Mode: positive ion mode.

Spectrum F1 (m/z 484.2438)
<p m="55.0548" h="52"/> C4H7+
<p m="83.0858" h="72"/> C6H11+
<p m="126.0915" h="65"/> C7H12NO+
<p m="152.0710" h="84"/> C8H10NO2+
<p m="180.1018" h="42"/> C10H14NO2+
<p m="271.1436" h="71"/> C16H19N2O2+
<p m="299.1393" h="35"/>
<p m="331.1649" h="277"/> C18H23N2O4+
<p m="359.1606" h="999"/> C19H23N2O5+
<p m="360.1635" h="128"/>
Call: Composition C26H34N3O6+; not identified further. Eluted at 243 s.

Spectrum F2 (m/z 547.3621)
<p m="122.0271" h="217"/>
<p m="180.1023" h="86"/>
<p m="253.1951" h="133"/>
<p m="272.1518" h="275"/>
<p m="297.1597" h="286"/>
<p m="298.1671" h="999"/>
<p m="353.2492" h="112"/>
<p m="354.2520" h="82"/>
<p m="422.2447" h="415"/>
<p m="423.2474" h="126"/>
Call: Not annotated. Eluted at 244 s.

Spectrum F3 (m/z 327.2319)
<p m="81.0701" h="262"/> C6H9+
<p m="95.0857" h="186"/> C7H11+
<p m="133.1014" h="176"/> C10H13+
<p m="145.1017" h="245"/> C11H13+
<p m="147.1169" h="202"/> C11H15+
<p m="159.1172" h="342"/> C12H15+
<p m="185.1326" h="181"/> C14H17+
<p m="253.1952" h="711"/> C19H25+
<p m="281.2263" h="180"/> C21H29+
<p m="327.2327" h="999"/> C22H31O2+ (precursor)
Call: Composition C22H31O2+; not identified further. Eluted at 244 s.

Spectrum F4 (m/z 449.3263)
<p m="81.0701" h="314"/> C6H9+
<p m="95.0857" h="256"/> C7H11+
<p m="107.0856" h="304"/> C8H11+
<p m="159.1169" h="304"/> C12H15+
<p m="253.1951" h="866"/>
<p m="255.2108" h="750"/> C19H27+
<p m="271.2057" h="999"/> C19H27O+
<p m="273.2212" h="370"/> C19H29O+
<p m="395.2950" h="778"/> C27H39O2+
<p m="413.3062" h="499"/> C27H41O3+
Call: Composition C27H45O5+; not identified further. Eluted at 247 s.
Chance of each structure: 0.17 CC(CCC(O)C(C)C1C(O)CC2C3C(O)CC4CC(O)CCC4(C)C3CCC21C)C(=O)O as [M+H-H2O]+; 0.09 CC(CCC(O)C(C)C1CCC2C3C(O)CC4CC(O)CCC4(C)C3CC(O)C12C)C(=O)O as [M+H-H2O]+; 0.03 CC1CCC(C(C)C2CCC3C4C(O)CC5CC(O)CCC5(C)C4CC(O)C23C)OC1=O as [M+H]+; 0.03 CC(CCC(O)C(C)C(=O)O)C1C(O)CC2C3C(O)CC4CC(O)CCC4(C)C3CCC21C as [M+H-H2O]+; 0.68 something else

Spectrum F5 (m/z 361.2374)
<p m="169.1013" h="135"/> C13H13+
<p m="171.1173" h="117"/> C13H15+
<p m="217.1225" h="119"/> C14H17O2+
<p m="243.1381" h="307"/> C16H19O2+
<p m="251.1795" h="999"/> C19H23+
<p m="252.1833" h="123"/>
<p m="269.1899" h="256"/> C19H25O+
<p m="279.2105" h="142"/> C21H27+
<p m="297.2211" h="180"/> C21H29O+
<p m="325.2166" h="329"/> C22H29O2+
Call: Composition C22H33O4+; not identified further. Eluted at 247 s.

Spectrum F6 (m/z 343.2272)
<p m="93.0701" h="193"/> C7H9+
<p m="95.0857" h="206"/> C7H11+
<p m="180.1021" h="330"/>
<p m="202.0841" h="506"/>
<p m="251.1794" h="920"/> C19H23+
<p m="269.1902" h="999"/> C19H25O+
<p m="297.2208" h="920"/> C21H29O+
<p m="325.1545" h="235"/>
<p m="325.2166" h="713"/> C22H29O2+
<p m="343.2310" h="449"/> C22H31O3+ (precursor)
Call: Composition C22H31O3+; not identified further. Eluted at 247 s.

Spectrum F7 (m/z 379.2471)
<p m="126.0221" h="405"/>
<p m="169.1014" h="163"/> C13H13+
<p m="222.0590" h="142"/>
<p m="243.1381" h="299"/>
<p m="251.1794" h="999"/> C19H23+
<p m="269.1898" h="160"/> C19H25O+
<p m="297.2217" h="140"/> C21H29O+
<p m="325.2161" h="276"/> C22H29O2+
<p m="334.1690" h="140"/>
<p m="379.2496" h="157"/> C22H35O5+ (precursor)
Call: Composition C22H35O5+; not identified further. Eluted at 248 s.

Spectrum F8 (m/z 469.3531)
<p m="69.0702" h="601"/> C5H9+
<p m="115.0755" h="999"/> C6H11O2+
<p m="253.1951" h="868"/> C19H25+
<p m="255.2108" h="955"/> C19H27+
<p m="271.2056" h="665"/>
<p m="273.2215" h="248"/>
<p m="283.2416" h="268"/>
<p m="379.3000" h="642"/> C27H39O+
<p m="397.3105" h="475"/> C27H41O2+
<p m="415.3208" h="307"/> C27H43O3+
Call: C27H49O6+; most likely C27H48O6 as [M+H]+. No structure assigned. Eluted at 249 s.

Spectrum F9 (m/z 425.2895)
<p m="101.0599" h="121"/> C5H9O2+
<p m="133.1012" h="124"/> C10H13+
<p m="139.0754" h="121"/> C8H11O2+
<p m="145.1013" h="122"/> C11H13+
<p m="159.1170" h="160"/> C12H15+
<p m="225.1640" h="130"/> C17H21+
<p m="227.1797" h="999"/> C17H23+
<p m="353.2479" h="705"/> C24H33O2+
<p m="371.2584" h="846"/> C24H35O3+
<p m="389.2693" h="308"/> C24H37O4+
Call: C24H41O6+; most likely C24H40O6 as [M+H]+. No structure assigned. Eluted at 249 s.
Chance of each structure for C24H40O6 [M+H]+: 0.17 CC(CCC(=O)O)C1CCC2C3C(O)C(O)C4CC(O)CCC4(C)C3CC(O)C12C; 0.12 CC(CCC(=O)O)C1(O)CCC2C3C(O)CC4CC(O)CCC4(C)C3CC(O)C21C; 0.08 CC(CCC(=O)O)C1C(O)CC2C3C(O)CC4CC(O)CCC4(C)C3CC(O)C21C; 0.08 1beta-Hydroxycholic acid, CC(CCC(=O)O)C1CCC2C3C(O)CC4CC(O)CC(O)C4(C)C3CC(O)C12C; 0.55 something else

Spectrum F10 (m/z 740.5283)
<p m="72.0811" h="461"/> C4H10N+
<p m="86.0965" h="605"/> C5H12N+
<p m="157.1338" h="451"/> C8H17N2O+
<p m="185.1286" h="999"/> C9H17N2O2+
<p m="185.1646" h="367"/> C10H21N2O+
<p m="213.1601" h="335"/> C11H21N2O2+
<p m="227.1752" h="165"/> C12H23N2O2+
<p m="239.1756" h="165"/> C13H23N2O2+
<p m="284.1966" h="837"/> C14H26N3O3+
<p m="397.2813" h="481"/>
Call: C37H70N7O8+; most likely C37H69N7O8 as [M+H]+. No structure assigned. Eluted at 251 s.

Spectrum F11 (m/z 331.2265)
<p m="81.0701" h="362"/> C6H9+
<p m="107.0854" h="358"/> C8H11+
<p m="121.1012" h="402"/> C9H13+
<p m="133.1011" h="356"/> C10H13+
<p m="135.1168" h="562"/> C10H15+
<p m="147.1169" h="802"/> C11H15+
<p m="151.0753" h="371"/> C9H11O2+
<p m="161.1328" h="999"/> C12H17+
<p m="313.2154" h="682"/> C21H29O2+
<p m="331.2262" h="935"/> C21H31O3+ (precursor)
Call: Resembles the [M+H-H2O]+ spectrum of a known compound (CC1CCC2(C)C(CO)=CCCC2C1(C)CCC(=CC(=O)O)CO, m/z 319.2268); the precursor differs by +C. (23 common, 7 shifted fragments) That gives C21H31O3+. The link is tentative. Eluted at 252 s.

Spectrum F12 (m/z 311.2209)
<p m="81.0701" h="605"/> C6H9+
<p m="93.0701" h="350"/> C7H9+
<p m="95.0857" h="622"/> C7H11+
<p m="107.0857" h="343"/> C8H11+
<p m="121.1010" h="353"/> C9H13+
<p m="131.0853" h="350"/> C10H11+
<p m="156.0115" h="390"/>
<p m="156.0765" h="346"/>
<p m="275.2004" h="999"/> C18H27O2+
<p m="293.2106" h="873"/> C18H29O3+
Call: Composition C18H31O4+; not identified further. Eluted at 255 s.

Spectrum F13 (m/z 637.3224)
<p m="86.0967" h="20"/>
<p m="124.0757" h="55"/> C7H10NO+
<p m="168.0659" h="57"/> C8H10NO3+
<p m="180.1021" h="999"/> C10H14NO2+
<p m="181.1055" h="66"/>
<p m="303.1698" h="216"/>
<p m="347.1609" h="247"/>
Call: Composition C30H51N2NaO9P+; not identified further. Another ion of the same compound would help confirm this. Eluted at 255 s.

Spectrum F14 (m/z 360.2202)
<p m="81.0701" h="452"/> C6H9+
<p m="95.0855" h="596"/> C7H11+
<p m="145.1012" h="317"/> C11H13+
<p m="187.1483" h="327"/> C14H19+
<p m="211.1484" h="349"/> C16H19+
<p m="223.1693" h="309"/> C14H23O2+
<p m="229.1589" h="352"/> C16H21O+
<p m="237.1850" h="295"/> C15H25O2+
<p m="247.1693" h="999"/> C16H23O2+
<p m="343.1942" h="668"/> C18H31O4S+
Call: Tentative composition C18H34NO4S+. Eluted at 257 s.

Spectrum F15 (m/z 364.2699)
<p m="81.0701" h="364"/> C6H9+
<p m="95.0854" h="459"/> C7H11+
<p m="107.0857" h="332"/> C8H11+
<p m="109.1012" h="233"/> C8H13+
<p m="119.0858" h="295"/> C9H11+
<p m="121.1015" h="320"/> C9H13+
<p m="133.1014" h="288"/> C10H13+
<p m="219.1747" h="359"/> C15H23O+
<p m="275.2003" h="860"/> C18H27O2+
<p m="293.2111" h="999"/> C18H29O3+
Call: C18H38NO6+; most likely C18H34O6 as [M+NH4]+. No structure assigned. Likely class: Fatty Acyls. Eluted at 257 s.
Chance of each structure for C18H34O6 [M+NH4]+: 0.46 Phloionic acid, O=C(O)CCCCCCCC(O)C(O)CCCCCCCC(=O)O; 0.54 something else

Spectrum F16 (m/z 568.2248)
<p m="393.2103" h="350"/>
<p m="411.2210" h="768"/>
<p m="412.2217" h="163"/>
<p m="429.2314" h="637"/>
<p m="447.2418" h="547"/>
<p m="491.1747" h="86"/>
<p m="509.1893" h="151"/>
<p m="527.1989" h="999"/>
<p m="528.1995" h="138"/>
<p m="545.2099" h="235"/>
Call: Unknown. Eluted at 258 s.

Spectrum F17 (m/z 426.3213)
<p m="84.0809" h="244"/>
<p m="123.0554" h="129"/>
<p m="147.1170" h="58"/> C11H15+
<p m="159.1170" h="87"/> C12H15+
<p m="213.1641" h="69"/> C16H21+
<p m="319.2427" h="64"/>
<p m="337.2541" h="65"/> C24H33O+
<p m="355.2635" h="999"/> C24H35O2+
<p m="356.2670" h="105"/>
<p m="373.2740" h="335"/> C24H37O3+
Call: Composition C24H44NO5+; not identified further. Eluted at 258 s.

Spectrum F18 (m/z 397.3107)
<p m="81.0701" h="148"/> C6H9+
<p m="95.0854" h="116"/> C7H11+
<p m="107.0856" h="128"/> C8H11+
<p m="109.1012" h="255"/> C8H13+
<p m="145.1014" h="155"/> C11H13+
<p m="159.1171" h="159"/> C12H15+
<p m="253.1951" h="122"/> C19H25+
<p m="271.2060" h="92"/> C19H27O+
<p m="379.3004" h="304"/> C27H39O+
<p m="397.3106" h="999"/> C27H41O2+ (precursor)
Call: Composition C27H41O2+; not identified further. Eluted at 259 s.

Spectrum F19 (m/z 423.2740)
<p m="143.0856" h="333"/> C11H11+
<p m="157.1015" h="158"/> C12H13+
<p m="169.1013" h="148"/> C13H13+
<p m="223.1480" h="197"/> C17H19+
<p m="225.1640" h="999"/> C17H21+
<p m="315.2106" h="146"/>
<p m="333.2213" h="189"/> C24H29O+
<p m="351.2324" h="490"/> C24H31O2+
<p m="369.2428" h="587"/> C24H33O3+
<p m="387.2538" h="200"/> C24H35O4+
Call: Composition C24H39O6+; not identified further. Another ion of the same compound would help confirm this. Eluted at 260 s.

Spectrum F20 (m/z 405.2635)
<p m="81.0700" h="225"/> C6H9+
<p m="95.0856" h="244"/> C7H11+
<p m="143.0858" h="340"/> C11H11+
<p m="157.1010" h="223"/> C12H13+
<p m="223.1483" h="248"/>
<p m="225.1640" h="999"/> C17H21+
<p m="333.2217" h="295"/> C24H29O+
<p m="351.2322" h="590"/> C24H31O2+
<p m="369.2429" h="623"/> C24H33O3+
<p m="387.2525" h="295"/> C24H35O4+
Call: C24H37O5+; most likely C24H36O5 as [M+H]+. No structure assigned. Eluted at 260 s.
